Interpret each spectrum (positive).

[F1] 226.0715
+++ (above 20% of base peak):
110.060 [C6H8NO+], 151.039 [C8H7O3+]
++ (5-20%):
180.066 [C9H10NO3+], 89.023 [C3H5O3+], 86.097, 162.055 [C9H8NO2+], 137.079, 136.039 [C7H6NO2+], 167.070 [C9H11O3+], 69.070 [C5H9+], 111.063, 71.013 [C3H3O2+]
+ (below 5%):
136.076 [C8H10NO+], 84.045 [C4H6NO+], 149.060 [C9H9O2+], 166.058, 163.076, 197.129
Ion C10H12NO5+, likely [M+H]+ of C10H11NO5; structure open. (p = 0.94). Retention time: 69 s.

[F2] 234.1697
+++ (above 20% of base peak):
174.149 [C9H20NO2+], 234.170 [C11H24NO4+ (precursor)], 156.139 [C9H18NO+], 84.081 [C5H10N+], 216.160 [C11H22NO3+]
++ (5-20%):
132.066 [C5H10NO3+], 62.061 [C2H8NO+], 72.081 [C4H10N+], 175.152, 70.065 [C4H8N+], 95.086 [C7H11+], 157.142, 112.112 [C7H14N+], 72.045 [C3H6NO+], 116.071 [C5H10NO2+]
+ (below 5%):
172.170 [C10H22NO+], 198.149 [C11H20NO2+], 217.108
Composition C11H24NO4+; not identified further. (p = 1.00). Retention time: 114 s.

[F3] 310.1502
+++ (above 20% of base peak):
86.097 [C5H12N+], 264.145 [C11H22NO6+], 178.071 [C6H12NO5+], 132.102 [C6H14NO2+]
++ (5-20%):
126.055 [C6H8NO2+], 81.034 [C5H5O+], 310.149 [C12H24NO8+ (precursor)], 121.065 [C8H9O+], 84.081 [C5H10N+], 292.139 [C12H22NO7+], 246.134 [C11H20NO5+], 130.086 [C6H12NO2+], 72.081 [C4H10N+], 221.127, 124.039 [C6H6NO2+], 118.086 [C5H12NO2+], 70.065 [C4H8N+], 162.055 [C9H8NO2+]
Ion C12H24NO8+, likely [M+H]+ of C12H23NO8; structure open. Class: Carboxylic acids and derivatives. (p = 0.95). Retention time: 83 s.
Structure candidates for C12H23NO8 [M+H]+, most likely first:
CCC(C)C(NC(=O)C(O)C(O)C(O)C(O)CO)C(=O)O (in silico), p=0.16
CC(C)CC(NC(=O)C(O)C(O)C(O)C(O)CO)C(=O)O, p=0.12
other, p=0.72

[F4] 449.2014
+++ (above 20% of base peak):
449.202 [C19H30N4NaO7+ (precursor)], 85.029 [C4H5O2+], 235.106 [C10H16N2NaO3+], 352.148 [C14H23N3NaO6+], 308.122 [C12H19N3NaO5+], 138.053 [C5H9NNaO2+]
++ (5-20%):
255.095 [C9H16N2NaO5+], 70.066 [C4H8N+], 194.118 [C11H16NO2+], 405.175 [C17H26N4NaO6+], 209.090 [C8H14N2NaO3+], 86.097 [C5H12N+], 211.069 [C7H12N2NaO4+], 237.085 [C9H14N2NaO4+], 130.086 [C6H12NO2+], 309.080, 72.081 [C4H10N+], 107.086 [C8H11+]
Ion C19H30N4NaO7+, likely [M+Na]+ of C19H30N4O7; structure open. Class: Polypeptides. (p = 0.92). Retention time: 102 s.

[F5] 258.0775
+++ (above 20% of base peak):
258.077 [C9H17NNaO4S+ (precursor)], 70.066 [C4H8N+], 113.071, 215.139, 121.065 [C8H9O+]
++ (5-20%):
141.066, 240.123, 104.107 [C5H14NO+], 86.097 [C5H12N+], 194.019, 112.076 [C6H10NO+], 84.081 [C5H10N+], 125.021 [C4H6NaO3+], 125.060 [C7H9O2+], 145.134, 140.071 [C7H10NO2+], 97.065 [C6H9O+], 167.032 [C6H8NaO4+]
Ion C9H17NNaO4S+, likely [M+Na]+ of C9H17NO4S; structure open. Another ion of the same compound would help confirm this. (p = 0.90). Retention time: 92 s.

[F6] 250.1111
+++ (above 20% of base peak):
122.027 [C3H8NO2S+], 164.038 [C5H10NO3S+]
++ (5-20%):
188.074 [C8H14NO2S+], 69.070 [C5H9+], 158.118 [C8H16NO2+], 146.027 [C5H8NO2S+], 120.048 [C4H10NOS+], 86.060 [C4H8NO+], 206.118, 76.022 [C2H6NS+], 72.081 [C4H10N+], 125.060 [C7H9O2+], 146.059 [C9H8NO+], 69.034 [C4H5O+], 118.032 [C4H8NOS+], 206.085 [C8H16NO3S+], 227.023, 204.123 [C9H18NO4+]
Ion C10H20NO4S+, likely [M+H]+ of C10H19NO4S; structure open. Class: Carboxylic acids and derivatives. (p = 0.90). Retention time: 108 s.
Structure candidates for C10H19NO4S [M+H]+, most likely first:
N-acetylfelinine*, CC(=O)NC(CSC(C)(C)CCO)C(=O)O, p=0.16
CC(=O)NC(CSCCC(C)(C)O)C(=O)O, p=0.04
other, p=0.80

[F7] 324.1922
+++ (above 20% of base peak):
324.192 [C16H26N3O4+ (precursor)], 163.039 [C9H7O3+], 165.102 [C9H13N2O+], 147.092 [C9H11N2+]
++ (5-20%):
121.076 [C7H9N2+], 149.071 [C8H9N2O+], 84.081 [C5H10N+], 70.066 [C4H8N+], 252.069, 211.108 [C10H15N2O3+], 280.166 [C14H22N3O3+], 86.097 [C5H12N+], 211.069, 207.065 [C11H11O4+], 183.149 [C10H19N2O+], 116.071 [C5H10NO2+], 146.060 [C9H8NO+], 130.087 [C6H12NO2+]
Tentative composition C16H26N3O4+. (p = 0.57). Retention time: 125 s.

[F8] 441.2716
+++ (above 20% of base peak):
441.271 [C21H37N4O6+ (precursor)], 128.107 [C7H14NO+], 86.097 [C5H12N+]
++ (5-20%):
269.150 [C13H21N2O4+], 70.066 [C4H8N+], 60.081 [C3H10N+], 72.081 [C4H10N+], 120.081 [C8H10N+], 213.124 [C10H17N2O3+], 116.071 [C5H10NO2+]
+ (below 5%):
130.086 [C6H12NO2+], 219.080 [C16H11O+], 84.081 [C5H10N+], 110.071 [C5H8N3+], 280.166 [C14H22N3O3+], 156.077 [C6H10N3O2+], 156.102 [C8H14NO2+], 147.113 [C6H15N2O2+]
Composition C21H37N4O6+; not identified further. Another ion of the same compound would help confirm this. (p = 0.94). Retention time: 107 s.

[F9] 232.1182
+++ (above 20% of base peak):
102.055 [C4H8NO2+], 72.081 [C4H10N+], 84.045 [C4H6NO+], 232.118 [C10H18NO5+ (precursor)], 186.113 [C9H16NO3+], 217.107
++ (5-20%):
155.070 [C8H11O3+], 74.060 [C3H8NO+], 86.097 [C5H12N+], 197.081 [C10H13O4+], 137.060 [C8H9O2+], 168.102 [C9H14NO2+], 57.070 [C4H9+], 187.144, 118.087 [C5H12NO2+], 144.102 [C7H14NO2+], 99.080 [C6H11O+], 132.102 [C6H14NO2+]
Composition C10H18NO5+; not identified further. Class: Carboxylic acids and derivatives. (p = 0.93). Retention time: 95 s.

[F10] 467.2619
+++ (above 20% of base peak):
239.114 [C10H15N4O3+], 195.088 [C8H11N4O2+], 352.199 [C16H26N5O4+], 70.066 [C4H8N+], 110.071 [C5H8N3+]
++ (5-20%):
167.093 [C7H11N4O+], 116.071 [C5H10NO2+], 84.081 [C5H10N+], 240.118, 222.088 [C10H12N3O3+], 353.201, 204.077 [C10H10N3O2+], 86.097 [C5H12N+], 270.145 [C12H20N3O4+], 334.188 [C16H24N5O3+], 221.104 [C10H13N4O2+], 166.061 [C7H8N3O2+], 196.090
Ion C21H35N6O6+, likely [M+H]+ of C21H34N6O6; structure open. Class: Polypeptides. (p = 0.97). Retention time: 70 s.

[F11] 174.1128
+++ (above 20% of base peak):
90.055 [C3H8NO2+], 99.081, 85.065 [C5H9O+], 57.070 [C4H9+], 114.092 [C6H12NO+], 156.102 [C8H14NO2+], 81.070 [C6H9+], 127.076 [C7H11O2+]
++ (5-20%):
146.060, 72.045 [C3H6NO+], 100.084, 97.065 [C6H9O+], 109.101, 95.086 [C7H11+], 174.113 [C8H16NO3+ (precursor)], 109.065 [C7H9O+], 130.065
+ (below 5%):
67.055 [C5H7+]
C8H15NO3, [M+H]+: CCCCC(=O)NC(C)C(=O)O or an isomer (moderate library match). The isomer CCCCC(=O)NCCC(=O)O fits about as well. Retention time: 86 s.

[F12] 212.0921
+++ (above 20% of base peak):
149.060 [C9H9O2+], 105.034 [C7H5O+], 149.096, 109.065 [C7H9O+], 153.055 [C8H9O3+], 177.091, 212.092 [C10H14NO4+ (precursor)]
++ (5-20%):
155.070 [C8H11O3+], 195.102, 150.063, 81.070 [C6H9+], 194.081 [C10H12NO3+], 137.060 [C8H9O2+], 121.101, 93.070 [C7H9+], 166.086 [C9H12NO2+], 127.075 [C7H11O2+], 168.102 [C9H14NO2+]
Composition C10H14NO4+; not identified further. (p = 0.99). Retention time: 80 s.

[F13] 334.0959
+++ (above 20% of base peak):
125.060 [C7H9O2+], 149.060 [C9H9O2+], 200.074 [C9H14NO2S+], 150.063, 164.038 [C5H10NO3S+], 130.050 [C5H8NO3+], 288.091 [C12H18NO5S+], 210.043 [C6H12NO5S+], 97.065 [C6H9O+], 146.027 [C5H8NO2S+], 76.022 [C2H6NS+], 122.027 [C3H8NO2S+]
++ (5-20%):
72.081 [C4H10N+], 100.076 [C5H10NO+], 88.039 [C3H6NO2+], 86.097 [C5H12N+], 192.033 [C6H10NO4S+], 126.063
Tentative composition C13H20NO7S+. (p = 0.85). Retention time: 105 s.

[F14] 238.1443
+++ (above 20% of base peak):
105.034 [C7H5O+], 163.076 [C10H11O2+], 149.060 [C9H9O2+], 192.139 [C12H18NO+], 59.050 [C3H7O+], 238.144 [C13H20NO3+ (precursor)]
++ (5-20%):
120.081 [C8H10N+], 174.128 [C12H16N+], 101.060 [C5H9O2+], 221.013, 100.076 [C5H10NO+], 156.139 [C9H18NO+], 73.029 [C3H5O2+], 220.134 [C13H18NO2+], 194.118 [C11H16NO2+], 60.081 [C3H10N+], 81.070 [C6H9+], 135.044 [C8H7O2+]
Composition C13H20NO3+; not identified further. (p = 0.97). Retention time: 83 s.

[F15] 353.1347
+++ (above 20% of base peak):
271.108 [C15H15N2O3+], 136.076 [C8H10NO+], 243.113 [C14H15N2O2+], 162.055 [C9H8NO2+], 299.103 [C16H15N2O4+], 317.113 [C16H17N2O5+], 335.124 [C16H19N2O6+]
++ (5-20%):
70.065 [C4H8N+], 207.113 [C11H15N2O2+], 290.103 [C15H16NO5+], 120.081 [C8H10N+], 146.060 [C9H8NO+], 272.111, 86.097 [C5H12N+], 273.124 [C15H17N2O3+], 84.081 [C5H10N+], 166.086 [C9H12NO2+], 272.093 [C15H14NO4+]
Formula C16H20N2O7 ([M+H]+), rings plus double bonds: 8. No structure assigned. Retention time: 98 s.

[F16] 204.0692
+++ (above 20% of base peak):
121.065 [C8H9O+], 110.060 [C6H8NO+], 133.032 [C5H9O2S+], 70.065 [C4H8N+], 93.070 [C7H9+], 204.069 [C8H14NO3S+ (precursor)], 88.039 [C3H6NO2+], 129.139, 112.112 [C7H14N+], 130.050 [C5H8NO3+], 61.011 [C2H5S+], 102.055 [C4H8NO2+], 104.053 [C4H10NS+], 123.081 [C8H11O+], 56.050 [C3H6N+], 109.065 [C7H9O+]
++ (5-20%):
158.064 [C7H12NOS+], 169.086
Tentative composition C8H14NO3S+. (p = 0.85). Retention time: 94 s.

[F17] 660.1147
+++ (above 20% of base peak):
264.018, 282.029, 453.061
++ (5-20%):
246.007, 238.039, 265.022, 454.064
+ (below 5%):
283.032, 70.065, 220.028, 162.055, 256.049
No annotation. Retention time: 112 s.

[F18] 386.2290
+++ (above 20% of base peak):
386.229 [C18H32N3O6+ (precursor)], 110.071 [C5H8N3+], 340.223 [C17H30N3O4+]
++ (5-20%):
156.077 [C6H10N3O2+], 95.061 [C5H7N2+], 70.065, 112.087 [C5H10N3+]
+ (below 5%):
229.155, 84.081, 341.227, 83.061 [C4H7N2+], 116.071, 86.097, 162.055, 111.075, 122.071, 342.239 [C17H32N3O4+], 113.071
Level 3: related to the [M+H]+ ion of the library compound, CCCCCC(C)NC(Cc1cnc[nH]1)C(=O)O, with +C5H8O4 (+132.0423 Da). Formula C18H31N3O6, [M+H]+. The scaffold is a hypothesis. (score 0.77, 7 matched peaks). Retention time: 106 s.

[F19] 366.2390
+++ (above 20% of base peak):
100.076 [C5H10NO+], 366.239 [C19H32N3O4+ (precursor)]
++ (5-20%):
107.049 [C7H7O+], 72.081 [C4H10N+], 250.144 [C14H20NO3+], 101.079
+ (below 5%):
84.081 [C5H10N+], 137.060 [C8H9O2+], 70.066 [C4H8N+], 349.140, 179.071, 349.213, 122.071, 162.055, 206.118, 222.124, 120.081, 132.081
Ion C19H32N3O4+, likely [M+H]+ of C19H31N3O4; structure open. Class: Phenols. (p = 0.89). Retention time: 106 s.
Structure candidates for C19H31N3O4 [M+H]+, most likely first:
COc1cc(CCC(=O)NCCCCNCCCNC(C)=O)ccc1O (in silico), p=0.19
other, p=0.81

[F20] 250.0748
+++ (above 20% of base peak):
144.048 [C6H10NOS+], 204.069 [C8H14NO3S+], 118.032 [C4H8NOS+], 76.022 [C2H6NS+], 146.027 [C5H8NO2S+], 162.059 [C6H12NO2S+], 69.034 [C4H5O+], 119.016 [C4H7O2S+], 191.037 [C7H11O4S+], 168.048 [C8H10NOS+], 104.053 [C4H10NS+], 186.059 [C8H12NO2S+], 84.045 [C4H6NO+], 130.050 [C5H8NO3+]
++ (5-20%):
56.050 [C3H6N+], 232.064 [C9H14NO4S+], 155.070 [C8H11O3+], 208.064 [C7H14NO4S+]
Ion C9H16NO5S+, likely [M+H]+ of C9H15NO5S; structure open. Class: Carboxylic acids and derivatives. (p = 0.97). Retention time: 79 s.
Structure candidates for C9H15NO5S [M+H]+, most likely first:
CC(=O)NC(CSCC(C)C(=O)O)C(=O)O, p=0.35
3-[(2R)-2-acetamido-2-carboxyethyl]sulfanylbutanoic acid, CC(=O)NC(CSC(C)CC(=O)O)C(=O)O, p=0.26
other, p=0.39

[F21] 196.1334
+++ (above 20% of base peak):
196.133 [C11H18NO2+ (precursor)], 126.055 [C6H8NO2+], 108.045 [C6H6NO+]
++ (5-20%):
134.097 [C9H12N+], 178.050, 136.040, 72.081 [C4H10N+], 110.060 [C6H8NO+], 137.060 [C8H9O2+], 179.082
+ (below 5%):
71.086 [C5H11+], 70.065 [C4H8N+], 131.951, 179.107 [C11H15O2+], 169.134, 84.081 [C5H10N+], 96.045 [C5H6NO+], 98.060 [C5H8NO+]
Composition C11H18NO2+; not identified further. (p = 0.98). Retention time: 97 s.

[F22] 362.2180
+++ (above 20% of base peak):
362.218 [C17H32NO7+ (precursor)], 85.029 [C4H5O2+], 165.091 [C10H13O2+], 95.086 [C7H11+], 137.096 [C9H13O+], 239.128, 60.081 [C3H10N+], 139.076 [C8H11O2+]
++ (5-20%):
155.107 [C9H15O2+], 183.102 [C10H15O3+], 201.112 [C10H17O4+], 86.097 [C5H12N+], 70.066 [C4H8N+], 109.101 [C8H13+], 84.081 [C5H10N+], 144.102 [C7H14NO2+], 116.071 [C5H10NO2+], 163.076 [C10H11O2+]
[M+H]+ of CAR 10:1;O3, C17H31NO7. (p = 0.95). Retention time: 127 s.

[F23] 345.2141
+++ (above 20% of base peak):
186.124 [C8H16N3O2+], 86.097 [C5H12N+], 72.081 [C4H10N+], 200.140 [C9H18N3O2+], 116.071 [C5H10NO2+], 201.123 [C9H17N2O3+], 188.092 [C8H14NO4+], 141.102 [C7H13N2O+], 70.066 [C4H8N+]
++ (5-20%):
84.081 [C5H10N+], 169.097 [C8H13N2O2+], 183.113 [C9H15N2O2+], 214.119 [C9H16N3O3+], 74.060 [C3H8NO+], 110.072 [C5H8N3+], 152.082 [C7H10N3O+], 149.060 [C9H9O2+], 127.087 [C6H11N2O+]
Ion C15H29N4O5+, likely [M+H]+ of C15H28N4O5; structure open. (p = 0.96). Retention time: 121 s.

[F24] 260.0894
+++ (above 20% of base peak):
188.071 [C11H10NO2+], 260.090 [C12H15NNaO4+ (precursor)], 84.081 [C5H10N+], 170.060 [C11H8NO+], 154.123, 145.076, 86.097 [C5H12N+]
++ (5-20%):
132.102, 126.091 [C7H12NO+], 123.117 [C9H15+], 129.102, 155.126, 132.081 [C9H10N+], 216.114, 128.082, 137.046, 74.024 [C2H4NO2+], 189.124
Ion C12H15NNaO4+, likely [M+Na]+ of C12H15NO4; structure open. Another ion of the same compound would help confirm this. (p = 0.91). Retention time: 108 s.

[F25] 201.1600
+++ (above 20% of base peak):
145.134 [C7H17N2O+], 86.097 [C5H12N+], 128.107 [C7H14NO+], 201.160 [C10H21N2O2+ (precursor)], 142.123 [C8H16NO+], 85.065 [C5H9O+]
++ (5-20%):
159.149 [C8H19N2O+], 114.092 [C6H12NO+], 131.974, 95.086 [C7H11+], 137.096 [C9H13O+], 131.118 [C6H15N2O+], 93.070 [C7H9+], 81.070 [C6H9+], 146.137, 119.086 [C9H11+], 97.065 [C6H9O+], 121.101
Ion C10H21N2O2+, likely [M+H]+ of C10H20N2O2; structure open. Class: Carboxylic acids and derivatives. (p = 0.93). Retention time: 78 s.
Structure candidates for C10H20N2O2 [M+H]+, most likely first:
CCC(=O)NCCCCCNC(C)=O (in silico), p=0.12
other, p=0.88

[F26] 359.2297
+++ (above 20% of base peak):
163.076 [C10H11O2+], 84.081 [C5H10N+], 341.154, 118.086 [C5H12NO2+], 72.081 [C4H10N+], 86.097 [C5H12N+], 105.034 [C7H5O+], 196.145 [C10H18N3O+], 197.129 [C10H17N2O2+], 70.066 [C4H8N+], 295.148
++ (5-20%):
158.097 [C11H12N+], 224.140 [C11H18N3O2+], 341.219 [C16H29N4O4+], 214.155 [C10H20N3O2+], 84.045 [C4H6NO+], 116.071 [C5H10NO2+], 110.072 [C5H8N3+]
Ion C16H31N4O5+, likely [M+H]+ of C16H30N4O5; structure open. (p = 0.95). Retention time: 119 s.

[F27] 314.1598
+++ (above 20% of base peak):
149.060 [C9H9O2+], 85.029 [C4H5O2+], 314.160 [C15H24NO6+ (precursor)]
++ (5-20%):
105.034 [C7H5O+], 70.066 [C4H8N+], 116.071 [C5H10NO2+], 209.027, 209.081 [C11H13O4+], 135.044 [C8H7O2+], 107.049 [C7H7O+], 72.081 [C4H10N+], 60.081 [C3H10N+]
+ (below 5%):
150.063, 79.054 [C6H7+], 255.087 [C12H15O6+], 86.097 [C5H12N+], 153.055, 171.113
Composition C15H24NO6+; not identified further. Class: Fatty Acyls. (p = 0.96). Retention time: 71 s.

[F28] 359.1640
+++ (above 20% of base peak):
139.076 [C8H11O2+], 265.107 [C14H17O5+], 239.092 [C12H15O5+], 163.076 [C10H11O2+], 97.065 [C6H9O+], 60.081 [C3H10N+], 85.029 [C4H5O2+], 86.097 [C5H12N+]
++ (5-20%):
157.086 [C8H13O3+], 72.081 [C4H10N+], 116.071 [C5H10NO2+], 144.102 [C7H14NO2+], 121.065 [C8H9O+], 135.081 [C9H11O+], 84.081 [C5H10N+], 283.118, 70.066 [C4H8N+], 93.070 [C7H9+]
Tentative composition C16H27N2O5S+. (p = 0.66). Retention time: 128 s.
Structure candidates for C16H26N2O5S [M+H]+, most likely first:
Cilastatin, CC1(C)CC1C(=O)NC(=CCCCCSCC(N)C(=O)O)C(=O)O, p=0.15
other, p=0.85

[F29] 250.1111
+++ (above 20% of base peak):
137.060 [C8H9O2+], 233.085 [C10H17O4S+], 155.070 [C8H11O3+], 173.081 [C8H13O4+]
++ (5-20%):
109.065 [C7H9O+], 138.053, 232.097, 138.063, 234.088, 250.111 [C10H20NO4S+ (precursor)], 158.097, 154.084, 81.070 [C6H9+], 127.075 [C7H11O2+], 206.093
+ (below 5%):
214.087, 172.076, 144.081
Tentative composition C10H20NO4S+. (p = 0.70). Retention time: 72 s.

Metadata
Sample origin: Mus musculus
Acquired on: Q Exactive
Material: feces
Method: C18 positive mode DDA Q Exactive
Dataset: Maternal Infant Mouse Antibiotics
Accession: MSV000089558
